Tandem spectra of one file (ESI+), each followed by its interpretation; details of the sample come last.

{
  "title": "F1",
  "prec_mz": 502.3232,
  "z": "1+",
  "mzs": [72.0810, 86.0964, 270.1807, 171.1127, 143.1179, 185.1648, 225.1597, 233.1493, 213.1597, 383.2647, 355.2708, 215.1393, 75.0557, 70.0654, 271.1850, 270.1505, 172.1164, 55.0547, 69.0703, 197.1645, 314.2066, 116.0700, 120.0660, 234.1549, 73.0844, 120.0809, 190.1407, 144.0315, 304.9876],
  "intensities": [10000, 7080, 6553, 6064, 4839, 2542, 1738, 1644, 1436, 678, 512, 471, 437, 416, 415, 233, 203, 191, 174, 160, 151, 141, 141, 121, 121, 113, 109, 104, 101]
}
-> C23H44N5O7+; most likely C23H43N5O7 as [M+H]+. No structure assigned. Eluted at 166 s.
Fragment ions: 70.0654: C4H8N+; 72.0810: C4H10N+; 75.0557: C2H7N2O+; 86.0964: C5H12N+; 143.1179: C7H15N2O+; 171.1127: C8H15N2O2+; 185.1648: C10H21N2O+; 213.1597: C11H21N2O2+; 215.1393: C10H19N2O3+; 225.1597: C12H21N2O2+; 233.1493: C10H21N2O4+; 270.1807: C13H24N3O3+; 355.2708: C18H35N4O3+; 383.2647: C19H35N4O4+

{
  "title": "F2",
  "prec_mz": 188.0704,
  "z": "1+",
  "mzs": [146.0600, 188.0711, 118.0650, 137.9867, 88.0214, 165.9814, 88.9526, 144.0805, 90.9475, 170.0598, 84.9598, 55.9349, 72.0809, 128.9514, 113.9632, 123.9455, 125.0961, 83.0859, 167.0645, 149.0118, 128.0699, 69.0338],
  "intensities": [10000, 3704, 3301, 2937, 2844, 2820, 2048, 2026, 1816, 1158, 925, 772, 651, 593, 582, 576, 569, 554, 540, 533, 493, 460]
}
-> The ion is C11H10NO2+. Eluted at 168 s.
Fragment ions: 69.0338: C4H5O+; 118.0650: C8H8N+ (C3H2O2 lost); 144.0805: C10H10N+ (CO2 lost); 146.0600: C9H8NO+ (C2H2O lost); 170.0598: C11H8NO+ (H2O lost); 188.0711: precursor

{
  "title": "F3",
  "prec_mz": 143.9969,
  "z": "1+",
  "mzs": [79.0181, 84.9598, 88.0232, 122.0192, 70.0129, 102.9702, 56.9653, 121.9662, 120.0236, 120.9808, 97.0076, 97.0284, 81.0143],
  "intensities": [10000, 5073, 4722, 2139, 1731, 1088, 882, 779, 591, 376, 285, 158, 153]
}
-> Unassigned. Eluted at 170 s.

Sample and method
Source: Mus musculus
Mass spectrometer: Q Exactive
Preparation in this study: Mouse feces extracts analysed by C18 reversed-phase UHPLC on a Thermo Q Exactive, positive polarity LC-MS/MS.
Medium: high-fat diet
Material: feces
Project: SEED - Fpr1
